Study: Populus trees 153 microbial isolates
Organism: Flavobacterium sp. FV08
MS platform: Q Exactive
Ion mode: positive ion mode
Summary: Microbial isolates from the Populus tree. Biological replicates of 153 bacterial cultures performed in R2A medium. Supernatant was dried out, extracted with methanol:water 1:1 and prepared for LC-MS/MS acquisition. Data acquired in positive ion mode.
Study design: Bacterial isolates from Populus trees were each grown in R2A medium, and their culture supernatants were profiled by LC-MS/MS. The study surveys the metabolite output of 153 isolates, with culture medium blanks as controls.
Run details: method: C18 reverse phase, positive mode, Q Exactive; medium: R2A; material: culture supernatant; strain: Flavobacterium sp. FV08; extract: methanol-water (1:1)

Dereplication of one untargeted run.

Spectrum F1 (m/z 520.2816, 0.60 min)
129.1023 / 100; 242.1865 / 26 "C12H24N3O2+"; 371.2292 / 17 "C17H31N4O5+ (C5H11NO2S lost)"; 261.0906 / 17; 407.1965 / 14 "C16H31N4O6S+ (C6H11NO lost)"; 286.1401 / 8 "C12H20N3O5+"; 520.2819 / 8 "C22H42N5O7S+ (precursor)"; 240.1345 / 6 "C11H18N3O3+"; 197.1650 / 5 "C11H21N2O+"; 279.1014 / 4; 130.1057 / 4; 243.1904 / 3; 353.2182 / 3; 372.2325 / 2; 276.1711 / 2; 225.1604 / 2; 195.1131 / 2; 258.1452 / 2; 213.0873 / 2; 417.1816 / 2
Result: C22H42N5O7S+; most likely C22H41N5O7S as [M+H]+. No structure assigned. (p = 0.90)

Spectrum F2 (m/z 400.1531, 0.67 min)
166.0534 / 100 "C5H12NO3S+"; 207.1129 / 44 "C11H15N2O2+ (C6H11NO4S lost)"; 129.1023 / 15; 175.1192 / 14; 158.0926 / 13 "C6H12N3O2+"; 155.0816 / 12 "C7H11N2O2+"; 197.1285 / 10 "C10H17N2O2+"; 230.1137 / 8 "C9H16N3O4+ (C8H10O2S lost)"; 110.0713 / 8 "C5H8N3+"; 149.0269 / 8 "C5H9O3S+"; 127.0867 / 7 "C6H11N2O+"; 313.1216 / 7 "C14H21N2O4S+ (C3H5NO2 lost)"; 187.1078 / 7 "C8H15N2O3+"; 215.1395 / 7 "C10H19N2O3+ (C7H7NO3S lost)"; 116.0707 / 6 "C5H10NO2+"; 120.0808 / 5; 169.0972 / 5 "C8H13N2O2+"; 169.1337 / 5 "C9H17N2O+"; 235.1082 / 4 "C12H15N2O3+ (C5H11NO3S lost)"; 141.1022 / 4 "C7H13N2O+"; 183.1496 / 4 "C10H19N2O+"; 208.1163 / 4; 156.0770 / 4 "C6H10N3O2+"; 167.0570 / 4; 287.1357 / 4; 173.0922 / 4; 244.1292 / 4; 102.0550 / 4; 173.1288 / 4; 225.1241 / 4; 288.1191 / 3; 115.0866 / 3; 381.2252 / 3; 231.0979 / 3; 213.0870 / 3; 211.1080 / 3
Result: C17H26N3O6S+; most likely C17H25N3O6S as [M+H]+. No structure assigned. (p = 0.98).
Candidates for C17H25N3O6S [M+H]+, with the chance of each: 0.16 CS(=O)CCC(NC(=O)C(Cc1ccccc1)NC(=O)C(N)CO)C(=O)O (in silico); 0.84 other

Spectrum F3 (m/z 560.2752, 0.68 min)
496.2769 / 100 "C23H38N5O7+ (CH4OS lost)"; 560.2755 / 91 "C24H42N5O8S+ (precursor)"; 129.1022 / 22; 395.2291 / 20 "C19H31N4O5+ (C5H11NO3S lost)"; 463.2216 / 19 "C19H35N4O7S+ (C5H7NO lost)"; 296.1606 / 17 "C14H22N3O4+"; 367.2337 / 17; 497.2802 / 17; 166.0535 / 16 "C5H12NO3S+"; 344.1821 / 12 "C15H26N3O6+"; 351.2027 / 12; 201.1236 / 11 "C9H17N2O3+"; 399.2242 / 11 "C18H31N4O6+ (C6H11NO2S lost)"; 199.1078 / 11 "C9H15N2O3+"; 542.2632 / 10 "C24H40N5O7S+ (H2O lost)"; 227.1028 / 9 "C10H15N2O4+"; 280.1656 / 9 "C14H22N3O3+"; 173.1285 / 7 "C8H17N2O2+"; 126.0551 / 7 "C6H8NO2+"; 377.2179 / 6; 323.2081 / 5 "C16H27N4O3+"; 219.1341 / 5 "C9H19N2O4+"; 298.1765 / 5 "C14H24N3O4+"; 265.1217 / 5; 155.1181 / 5 "C8H15N2O+"; 197.1288 / 4 "C10H17N2O2+"; 229.1184 / 4 "C10H17N2O4+"; 195.1128 / 4 "C10H15N2O2+"; 203.1025 / 4; 226.1194 / 4; 242.1867 / 4; 110.0713 / 4; 171.1131 / 4; 252.1346 / 4; 186.1238 / 4; 181.0971 / 3
Result: C24H42N5O8S+; most likely C24H41N5O8S as [M+H]+. No structure assigned. (p = 0.98).
Candidates for C24H41N5O8S [M+H]+, with the chance of each: 0.15 CC(C)C(NC(=O)C(NC(=O)C1CCCN1C(=O)C1CCCN1)C(C)O)C(=O)NC(CCS(C)=O)C(=O)O (in silico); 0.85 other

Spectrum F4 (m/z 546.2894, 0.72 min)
546.2883 / 100 "C22H40N7O9+ (precursor)"; 433.2046 / 23 "C16H29N6O8+ (C6H11NO lost)"; 529.2620 / 13 "C22H37N6O9+ (NH3 lost)"; 129.1023 / 10; 416.1775 / 6 "C16H26N5O8+ (C6H14N2O lost)"; 415.1933 / 6 "C16H27N6O7+ (C6H13NO2 lost)"; 241.1294 / 6 "C10H17N4O3+"; 215.1395 / 5 "C10H19N2O3+"; 201.1233 / 4 "C9H17N2O3+"; 157.1086 / 4 "C6H13N4O+"; 110.0714 / 4 "C5H8N3+"; 434.2075 / 3; 286.1514 / 3 "C11H20N5O4+"; 269.1247 / 3 "C11H17N4O4+"; 175.1190 / 2 "C6H15N4O2+"; 530.2657 / 2; 288.2033 / 2 "C12H26N5O3+"; 199.1077 / 2 "C9H15N2O3+"; 185.1649 / 2 "C10H21N2O+"; 417.2458 / 2 "C17H33N6O6+ (C5H7NO3 lost)"; 243.1341 / 2 "C11H19N2O4+"; 247.1291 / 2 "C10H19N2O5+"; 183.1491 / 2 "C10H19N2O+"; 116.0705 / 2 "C5H10NO2+"; 112.0870 / 2 "C5H10N3+"; 528.2774 / 2 "C22H38N7O8+ (H2O lost)"; 226.1190 / 2 "C10H16N3O3+"; 242.1862 / 2 "C12H24N3O2+"; 229.1188 / 2; 115.0866 / 2 "C5H11N2O+"; 147.0764 / 2 "C5H11N2O3+"; 398.1674 / 2 "C16H24N5O7+ (C6H16N2O2 lost)"; 101.0709 / 2 "C4H9N2O+"; 213.1599 / 2 "C11H21N2O2+"; 140.0819 / 2 "C6H10N3O+"; 370.1719 / 1 "C15H24N5O6+ (C7H16N2O3 lost)"
Result: C22H40N7O9+; most likely C22H39N7O9 as [M+H]+. No structure assigned. (p = 0.95)

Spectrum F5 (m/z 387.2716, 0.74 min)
387.2722 / 100 "C17H35N6O4+ (precursor)"; 187.1078 / 16 "C8H15N2O3+"; 129.1023 / 13; 274.1876 / 13 "C11H24N5O3+ (C6H11NO lost)"; 370.2452 / 13 "C17H32N5O4+ (NH3 lost)"; 211.1556 / 9 "C10H19N4O+ (C7H16N2O3 lost)"; 343.2342 / 7 "C16H31N4O4+ (CH4N2 lost)"; 215.1395 / 7 "C10H19N2O3+ (C7H16N4O lost)"; 157.1085 / 7 "C6H13N4O+"; 241.0643 / 7; 183.1494 / 6 "C10H19N2O+"; 326.2079 / 6 "C16H28N3O4+ (CH7N3 lost)"; 155.1179 / 6 "C8H15N2O+"; 256.1769 / 5 "C11H22N5O2+ (C6H13NO2 lost)"; 155.0816 / 5 "C7H11N2O2+"; 175.1193 / 5 "C6H15N4O2+"; 240.0981 / 5; 169.1337 / 5 "C9H17N2O+"; 173.1290 / 5 "C8H17N2O2+"; 257.1613 / 5 "C11H21N4O3+ (C6H14N2O lost)"; 270.1927 / 5 "C12H24N5O2+ (C5H11NO2 lost)"; 132.1020 / 5 "C6H14NO2+"; 203.1029 / 4 "C8H15N2O4+ (C9H20N4 lost)"; 197.1284 / 4 "C10H17N2O2+ (C7H18N4O2 lost)"; 370.2106 / 4; 228.1825 / 4 "C10H22N5O+ (C7H13NO3 lost)"; 213.1235 / 3 "C10H17N2O3+ (C7H18N4O lost)"; 211.1446 / 3 "C11H19N2O2+ (C6H16N4O2 lost)"; 118.0864 / 3 "C5H12NO2+"; 156.0769 / 3 "C6H10N3O2+"; 110.0715 / 3 "C5H8N3+"; 112.0869 / 3 "C5H10N3+"; 120.0657 / 3; 129.0660 / 3 "C5H9N2O2+"; 101.0712 / 3 "C4H9N2O+"; 102.0549 / 3 "C4H8NO2+"
Result: C17H35N6O4+; most likely C17H34N6O4 as [M+H]+. No structure assigned. (p = 0.98)

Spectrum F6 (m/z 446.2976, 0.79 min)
216.1345 / 100 "C9H18N3O3+"; 129.1023 / 98; 315.2030 / 53 "C14H27N4O4+ (C6H13NO2 lost)"; 229.1184 / 32 "C10H17N2O4+"; 297.1923 / 27 "C14H25N4O3+ (C6H15NO3 lost)"; 446.2974 / 23 "C20H40N5O6+ (precursor)"; 201.1234 / 21 "C9H17N2O3+"; 219.1340 / 15 "C9H19N2O4+"; 198.1238 / 13 "C9H16N3O2+"; 256.1659 / 13 "C12H22N3O3+ (C8H18N2O3 lost)"; 231.1704 / 13 "C11H23N2O3+"; 185.1650 / 12 "C10H21N2O+"; 171.1128 / 9 "C8H15N2O2+"; 280.1660 / 7; 217.1379 / 7; 199.1805 / 7 "C11H23N2O+"; 233.1133 / 7 "C9H17N2O5+"; 316.2064 / 7; 187.1076 / 6 "C8H15N2O3+"; 217.0818 / 6 "C8H13N2O5+"; 215.1389 / 6 "C10H19N2O3+"; 148.0603 / 6 "C5H10NO4+"; 235.0927 / 6 "C8H15N2O6+"; 173.1285 / 6 "C8H17N2O2+"; 130.1057 / 6; 247.1283 / 5 "C10H19N2O5+ (C10H21N3O lost)"; 183.1493 / 5 "C10H19N2O+"; 227.1390 / 5 "C11H19N2O3+"; 213.1599 / 5 "C11H21N2O2+"; 130.0500 / 5 "C5H8NO3+"; 333.2140 / 4 "C14H29N4O5+ (C6H11NO lost)"; 183.1133 / 4 "C9H15N2O2+"; 215.1030 / 4 "C9H15N2O4+"; 228.1345 / 4 "C10H18N3O3+"; 102.0550 / 4 "C4H8NO2+"; 120.0656 / 4
Result: C20H40N5O6+; most likely C20H39N5O6 as [M+H]+. No structure assigned. (p = 0.98)

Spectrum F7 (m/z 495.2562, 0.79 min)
267.1090 / 100 "C11H15N4O4+"; 249.0984 / 35 "C11H13N4O3+"; 239.1141 / 28 "C10H15N4O3+"; 229.1549 / 21 "C11H21N2O3+"; 110.0714 / 16 "C5H8N3+"; 221.1036 / 10 "C10H13N4O2+"; 268.1128 / 8; 495.2569 / 7 "C22H35N6O7+ (precursor)"; 132.1020 / 6 "C6H14NO2+"; 451.2307 / 5 "C20H31N6O6+ (C2H4O lost)"; 156.0770 / 4; 250.0826 / 4; 129.1022 / 3; 250.1018 / 3; 421.2188 / 3; 288.1665 / 3; 240.1177 / 2; 209.0923 / 2; 194.0926 / 2; 176.0819 / 2; 222.0879 / 2
Result: C22H35N6O7+; most likely C22H34N6O7 as [M+H]+. No structure assigned. (p = 0.99)

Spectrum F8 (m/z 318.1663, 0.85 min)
159.0766 / 100 "C6H11N2O3+ (C7H13NO3 lost)"; 141.0659 / 77 "C6H9N2O2+ (C7H15NO4 lost)"; 187.0714 / 68 "C7H11N2O4+ (C6H13NO2 lost)"; 132.1020 / 48 "C6H14NO2+ (C7H10N2O4 lost)"; 173.1286 / 28 "C8H17N2O2+ (C5H7NO4 lost)"; 201.1234 / 23 "C9H17N2O3+ (C4H7NO3 lost)"; 247.1291 / 19 "C10H19N2O5+ (C3H5NO lost)"; 124.0395 / 15 "C6H6NO2+ (C7H18N2O4 lost)"; 129.1023 / 12; 243.1342 / 12 "C11H19N2O4+ (C2H5NO2 lost)"; 158.0814 / 11 "C7H12NO3+ (C6H12N2O3 lost)"; 189.1236 / 10 "C8H17N2O3+ (C5H7NO3 lost)"; 102.0550 / 9 "C4H8NO2+"; 143.1180 / 7 "C7H15N2O+ (C6H9NO5 lost)"; 120.0808 / 7; 299.1716 / 6; 167.0815 / 6 "C8H11N2O2+ (C5H13NO4 lost)"; 183.1127 / 6 "C9H15N2O2+ (C4H9NO4 lost)"; 254.1505 / 5 "C12H20N3O3+ (CH2O2 + H2O lost)"; 186.0874 / 5 "C7H12N3O3+ (C6H12O3 lost)"; 197.1287 / 4 "C10H17N2O2+ (C3H7NO4 lost)"; 130.0499 / 4 "C5H8NO3+ (C8H16N2O3 lost)"; 160.0798 / 4; 110.0715 / 4 "C5H8N3+"; 229.1186 / 4 "C10H17N2O4+ (C3H7NO2 lost)"; 170.0451 / 4 "C7H8NO4+ (C6H16N2O2 lost)"; 148.0606 / 4; 116.0705 / 4; 168.0771 / 4; 142.0692 / 3; 300.1751 / 3; 136.0756 / 3; 188.0749 / 3; 169.0607 / 3; 130.0865 / 3; 101.0711 / 3
Result: C13H24N3O6+; most likely C13H23N3O6 as [M+H]+. No structure assigned. (p = 1.00)

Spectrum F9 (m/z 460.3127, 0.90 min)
129.1023 / 100; 230.1501 / 83 "C10H20N3O3+"; 329.2186 / 45 "C15H29N4O4+ (C6H13NO2 lost)"; 460.3133 / 21 "C21H42N5O6+ (precursor)"; 311.2079 / 13 "C15H27N4O3+ (C6H15NO3 lost)"; 212.1395 / 13 "C10H18N3O2+"; 229.1185 / 11 "C10H17N2O4+"; 228.1709 / 11 "C11H22N3O2+"; 256.1658 / 11 "C12H22N3O3+"; 231.1706 / 9 "C11H23N2O3+"; 215.1030 / 8 "C9H15N2O4+"; 215.1393 / 7 "C10H19N2O3+"; 183.1493 / 7 "C10H19N2O+"; 247.1293 / 7 "C10H19N2O5+"; 133.0609 / 6 "C4H9N2O3+"; 341.2548 / 6 "C17H33N4O3+ (C4H9NO3 lost)"; 187.1079 / 6 "C8H15N2O3+"; 231.1534 / 5; 270.1812 / 5 "C13H24N3O3+ (C8H18N2O3 lost)"; 185.1285 / 5 "C9H17N2O2+"; 232.1292 / 4 "C9H18N3O4+"; 330.2224 / 4; 147.1129 / 4 "C6H15N2O2+"; 130.1056 / 4; 186.1235 / 4; 294.1815 / 4; 148.0605 / 4; 201.1232 / 4; 185.1646 / 4; 213.0867 / 4; 251.1755 / 3; 249.1083 / 3; 199.1805 / 3; 442.3021 / 3; 234.1085 / 3; 359.2652 / 3
Result: C21H42N5O6+; most likely C21H41N5O6 as [M+H]+. No structure assigned. (p = 1.00)

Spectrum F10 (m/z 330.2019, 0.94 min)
217.1185 / 100 "C9H17N2O4+ (C6H11NO lost)"; 116.0707 / 54 "C5H10NO2+"; 199.1078 / 24 "C9H15N2O3+ (C6H13NO2 lost)"; 187.1442 / 23 "C9H19N2O2+ (C6H9NO3 lost)"; 183.1493 / 18 "C10H19N2O+ (C5H9NO4 lost)"; 129.1023 / 18; 211.1442 / 16 "C11H19N2O2+ (C4H9NO3 lost)"; 215.1392 / 15 "C10H19N2O3+ (C5H9NO2 lost)"; 171.1129 / 14 "C8H15N2O2+ (C7H13NO3 lost)"; 175.1191 / 10; 186.1238 / 10 "C8H16N3O2+ (C7H12O3 lost)"; 233.1496 / 10 "C10H21N2O4+ (C5H7NO lost)"; 312.1912 / 8 "C15H26N3O4+ (H2O lost)"; 142.1228 / 8 "C8H16NO+ (C7H12N2O4 lost)"; 330.2007 / 7 "C15H28N3O5+ (precursor)"; 218.1228 / 7; 158.0925 / 6 "C6H12N3O2+ (C9H16O3 lost)"; 110.0713 / 6 "C5H8N3+"; 313.0977 / 5; 243.1338 / 5 "C11H19N2O4+ (C4H9NO lost)"; 120.0655 / 5; 147.1129 / 4; 132.1021 / 4; 227.1027 / 4; 156.1021 / 3; 213.1237 / 3; 181.0972 / 3; 173.0918 / 3; 187.1076 / 3; 128.1069 / 3; 117.0740 / 3; 169.1337 / 3; 169.0973 / 3; 284.1602 / 3; 102.0550 / 3; 130.0864 / 2
Result: C15H28N3O5+; most likely C15H27N3O5 as [M+H]+. No structure assigned. (p = 0.98).
Candidates for C15H27N3O5 [M+H]+, with the chance of each: 0.24 Ile-Pro-Thr, CCC(C)C(N)C(=O)N1CCCC1C(=O)NC(C(=O)O)C(C)O; 0.08 Leu-Pro-Thr, CC(C)CC(N)C(=O)N1CCCC1C(=O)NC(C(=O)O)C(C)O; 0.68 other

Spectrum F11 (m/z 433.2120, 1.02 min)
245.0957 / 100 "C10H17N2O3S+ (C8H16N2O3 lost)"; 181.0972 / 25 "C9H13N2O2+"; 153.1024 / 21 "C8H13N2O+"; 433.2118 / 18 "C18H33N4O6S+ (precursor)"; 369.2140 / 15 "C17H29N4O5+ (CH4OS lost)"; 129.1023 / 14; 233.1321 / 13; 358.1800 / 11 "C16H28N3O4S+ (C2H5NO2 lost)"; 336.1588 / 9 "C13H26N3O5S+ (C5H7NO lost)"; 217.1008 / 7; 283.0377 / 7; 246.0997 / 6; 110.0714 / 6 "C5H8N3+"; 251.1503 / 6 "C12H19N4O2+ (C6H14O4S lost)"; 261.1271 / 6 "C11H21N2O3S+ (C7H12N2O3 lost)"; 201.0869 / 5 "C8H13N2O4+"; 201.1233 / 5 "C9H17N2O3+"; 189.1237 / 5 "C8H17N2O3+"; 188.0706 / 5 "C11H10NO2+"; 187.1443 / 5 "C9H19N2O2+"; 272.1608 / 5 "C12H22N3O4+ (C6H11NO2S lost)"; 197.1284 / 5 "C10H17N2O2+"; 294.1815 / 4 "C15H24N3O3+ (C3H9NO3S lost)"; 187.1076 / 4; 319.1410 / 4; 156.0769 / 3; 215.1393 / 3; 229.1186 / 3; 247.1290 / 3; 240.1427 / 3; 187.0714 / 3; 250.1913 / 3; 183.1130 / 3; 173.1286 / 3; 102.0550 / 3; 155.0815 / 3
Result: C18H33N4O6S+; most likely C18H32N4O6S as [M+H]+. No structure assigned. (p = 0.95)

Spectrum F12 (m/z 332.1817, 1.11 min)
187.1078 / 100 "C8H15N2O3+ (C6H11NO3 lost)"; 215.1029 / 92 "C9H15N2O4+ (C5H11NO2 lost)"; 233.1135 / 72 "C9H17N2O5+ (C5H9NO lost)"; 173.0922 / 70 "C7H13N2O3+ (C7H13NO3 lost)"; 169.0973 / 47 "C8H13N2O2+ (C6H13NO4 lost)"; 201.0870 / 38 "C8H13N2O4+ (C6H13NO2 lost)"; 118.0863 / 20 "C5H12NO2+"; 155.0816 / 20 "C7H11N2O2+ (C7H15NO4 lost)"; 129.1023 / 19; 102.0550 / 10 "C4H8NO2+"; 132.1019 / 10 "C6H14NO2+"; 243.1343 / 10 "C11H19N2O4+ (C3H7NO2 lost)"; 143.1180 / 9 "C7H15N2O+ (C7H11NO5 lost)"; 215.1390 / 6 "C10H19N2O3+ (C4H7NO3 lost)"; 198.0758 / 6 "C9H12NO4+ (C5H14N2O2 lost)"; 216.1069 / 5; 188.1116 / 4; 189.1233 / 4 "C8H17N2O3+ (C6H9NO3 lost)"; 268.1655 / 4 "C13H22N3O3+ (CH2O2 + H2O lost)"; 219.1346 / 4; 234.1167 / 4; 197.1284 / 4; 218.1245 / 3; 110.0715 / 3; 127.0867 / 3; 175.1187 / 3; 187.1441 / 3; 197.0919 / 3; 174.0956 / 3; 199.1804 / 3; 147.1128 / 3; 268.8913 / 3; 175.1080 / 3; 142.0864 / 3; 214.1189 / 2; 116.0706 / 2
Result: C14H26N3O6+; most likely C14H25N3O6 as [M+H]+. No structure assigned. (p = 1.00)

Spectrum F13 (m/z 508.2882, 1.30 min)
324.1669 / 100 "C14H22N5O4+ (C9H16N2O2 lost)"; 235.1191 / 60 "C11H15N4O2+"; 227.1140 / 29 "C9H15N4O3+"; 306.1561 / 25 "C14H20N5O3+"; 508.2875 / 14 "C23H38N7O6+ (precursor)"; 237.0985 / 12 "C10H13N4O3+"; 110.0713 / 11 "C5H8N3+"; 325.1706 / 11; 207.1241 / 11 "C10H15N4O+"; 129.1022 / 10; 166.0612 / 10 "C7H8N3O2+"; 419.2407 / 5 "C20H31N6O4+ (C3H7NO2 lost)"; 157.1339 / 4; 236.1224 / 4; 253.1295 / 3; 185.1285 / 3; 307.1594 / 3; 277.1658 / 3; 209.1036 / 3; 249.0983 / 3; 437.2518 / 2; 282.1807 / 2; 288.1470 / 2
Result: C23H38N7O6+; most likely C23H37N7O6 as [M+H]+. No structure assigned. (p = 1.00).
Candidates for C23H37N7O6 [M+H]+, with the chance of each: 0.18 CC(C)CC(NC(=O)C(C)N)C(=O)N1CCCC1C(=O)NC(Cc1c[nH]cn1)C(=O)NC(C)C(=O)O; 0.03 CCC(C)C(NC(=O)C(C)N)C(=O)N1CCCC1C(=O)NC(Cc1cnc[nH]1)C(=O)NC(C)C(=O)O (in silico); 0.79 other

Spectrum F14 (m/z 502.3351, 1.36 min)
502.3351 / 100 "C22H44N7O6+ (precursor)"; 389.2510 / 48 "C16H33N6O5+ (C6H11NO lost)"; 129.1023 / 8; 271.1767 / 7 "C12H23N4O3+"; 390.2546 / 6; 371.2413 / 5 "C16H31N6O4+ (C6H13NO2 lost)"; 175.1190 / 4 "C6H15N4O2+"; 372.2245 / 3 "C16H30N5O5+ (C6H14N2O lost)"; 215.1392 / 3 "C10H19N2O3+"; 354.2132 / 2 "C16H28N5O4+ (C6H16N2O2 lost)"; 484.3249 / 2 "C22H42N7O5+ (H2O lost)"; 260.1966 / 2 "C12H26N3O3+"; 241.1293 / 2; 458.3084 / 2; 115.0866 / 2; 485.3040 / 1; 110.0714 / 1; 288.2032 / 1; 242.1864 / 1; 345.2245 / 1; 229.1548 / 1; 187.1440 / 1; 112.0870 / 1; 467.2967 / 1; 243.1342 / 1; 423.2708 / 1; 403.2313 / 1
Result: C22H44N7O6+; most likely C22H43N7O6 as [M+H]+. No structure assigned. (p = 0.99)

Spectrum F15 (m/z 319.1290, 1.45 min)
319.1291 / 100 "C16H19N2O5+ (precursor)"; 301.1186 / 32 "C16H17N2O4+ (H2O lost)"; 158.0966 / 31 "C11H12N+ (C5H7NO5 lost)"; 211.0868 / 30 "C13H11N2O+ (C3H8O4 lost)"; 173.0922 / 12 "C7H13N2O3+ (C9H6O2 lost)"; 173.1287 / 8; 159.1000 / 7; 265.0975 / 6 "C16H13N2O2+ (3 H2O lost)"; 241.0973 / 6 "C14H13N2O2+ (C2H6O3 lost)"; 185.1074 / 6 "C12H13N2+ (C4H6O5 lost)"; 129.1023 / 6; 292.1770 / 5; 302.1218 / 5; 283.1080 / 4 "C16H15N2O3+ (2 H2O lost)"; 116.0707 / 3 "C5H10NO2+"; 201.1236 / 3; 247.0867 / 3 "C16H11N2O+ (H8O4 lost)"; 168.0812 / 3 "C12H10N+ (C4H9NO5 lost)"; 120.0809 / 3; 196.0757 / 3 "C13H10NO+ (C3H9NO4 lost)"; 212.0902 / 3; 184.0759 / 3 "C12H10NO+ (C4H9NO4 lost)"; 110.0714 / 3; 170.0969 / 3 "C12H12N+ (C4H7NO5 lost)"; 255.1129 / 2 "C15H15N2O2+ (CH2O2 + H2O lost)"; 159.1129 / 2; 183.1492 / 2; 226.1552 / 2; 130.0500 / 2 "C5H8NO3+ (C11H11NO2 lost)"; 148.0606 / 2 "C5H10NO4+ (C11H9NO lost)"; 144.0812 / 2 "C10H10N+ (C6H9NO5 lost)"; 143.0453 / 2 "C5H7N2O3+ (C11H12O2 lost)"; 219.1341 / 2; 217.1334 / 2 "C13H17N2O+ (C3H2O4 lost)"; 157.1085 / 2; 136.0758 / 2 "C8H10NO+ (C8H9NO4 lost)"
Result: Ion formula probably C16H19N2O5+. (p = 0.65)

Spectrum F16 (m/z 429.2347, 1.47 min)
245.1135 / 100 "C10H17N2O5+ (C9H16N2O2 lost)"; 197.1286 / 21 "C10H17N2O2+"; 330.2028 / 17 "C15H28N3O5+ (C4H5NO2 lost)"; 211.1443 / 15 "C11H19N2O2+"; 169.1338 / 13 "C9H17N2O+"; 183.1494 / 12 "C10H19N2O+"; 129.1023 / 12; 157.1338 / 8 "C8H17N2O+"; 246.1169 / 7; 215.1394 / 6 "C10H19N2O3+"; 302.1717 / 5 "C13H24N3O5+ (C6H9NO2 lost)"; 310.2130 / 4 "C16H28N3O3+ (C3H5NO4 lost)"; 233.1502 / 4; 185.1286 / 3; 110.0715 / 3; 227.1030 / 2; 229.1555 / 2; 148.0605 / 2; 171.0765 / 2; 312.1921 / 2
Result: C19H33N4O7+; most likely C19H32N4O7 as [M+H]+. No structure assigned. (p = 0.91)

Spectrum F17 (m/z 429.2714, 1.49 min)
245.1135 / 100 "C10H17N2O5+ (C10H20N2O lost)"; 197.1286 / 43 "C10H17N2O2+"; 330.2026 / 40 "C15H28N3O5+ (C5H9NO lost)"; 211.1443 / 36 "C11H19N2O2+"; 169.1337 / 26 "C9H17N2O+"; 129.1023 / 24; 183.1493 / 24 "C10H19N2O+"; 429.2715 / 14 "C20H37N4O6+ (precursor)"; 310.2128 / 12 "C16H28N3O3+ (C4H9NO3 lost)"; 215.1393 / 10 "C10H19N2O3+"; 233.1497 / 10 "C10H21N2O4+ (C10H16N2O2 lost)"; 229.1550 / 7 "C11H21N2O3+"; 157.1337 / 7 "C8H17N2O+"; 302.1710 / 7 "C13H24N3O5+ (C7H13NO lost)"; 246.1173 / 7; 312.1921 / 6 "C15H26N3O4+ (C5H11NO2 lost)"; 156.1383 / 6 "C9H18NO+"; 329.1817 / 4 "C14H25N4O5+ (C6H12O lost)"; 110.0715 / 4 "C5H8N3+"; 331.2063 / 4; 185.1284 / 3; 212.1481 / 3; 155.0815 / 3; 198.1319 / 3; 183.1130 / 3; 147.0766 / 3; 147.1128 / 3; 254.1506 / 3; 130.0499 / 3; 116.0706 / 2; 148.0605 / 2; 227.1032 / 2; 175.1191 / 2; 385.2556 / 2; 184.1528 / 2; 187.1077 / 2
Result: Composition C20H37N4O6+; not identified further. (p = 0.99)

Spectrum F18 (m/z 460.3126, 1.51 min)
129.1023 / 100; 460.3133 / 31 "C21H42N5O6+ (precursor)"; 219.1342 / 19 "C9H19N2O4+"; 229.1186 / 17 "C10H17N2O4+"; 242.1866 / 16 "C12H24N3O2+"; 215.1030 / 14 "C9H15N2O4+"; 247.1291 / 12 "C10H19N2O5+"; 201.1234 / 12 "C9H17N2O3+"; 187.1079 / 11 "C8H15N2O3+"; 215.1394 / 10 "C10H19N2O3+"; 330.1299 / 9; 197.1648 / 8 "C11H21N2O+"; 233.1134 / 7 "C9H17N2O5+"; 246.1452 / 7 "C10H20N3O4+"; 242.1505 / 7 "C11H20N3O3+"; 243.1344 / 7 "C11H19N2O4+"; 442.3035 / 7 "C21H40N5O5+ (H2O lost)"; 230.1496 / 6 "C10H20N3O3+"; 185.1287 / 6 "C9H17N2O2+"; 343.2346 / 5 "C16H31N4O4+ (C5H11NO2 lost)"; 130.1058 / 5; 110.0713 / 5 "C5H8N3+"; 245.1132 / 4 "C10H17N2O5+"; 201.0869 / 4 "C8H13N2O4+"; 397.1482 / 4; 173.0922 / 4; 230.0776 / 4; 147.0764 / 4; 228.1345 / 4; 200.1394 / 4; 197.1286 / 3; 132.1020 / 3; 224.1759 / 3; 169.0973 / 3; 183.1131 / 3; 217.1187 / 3
Result: C21H42N5O6+; most likely C21H41N5O6 as [M+H]+. No structure assigned. (p = 0.96)
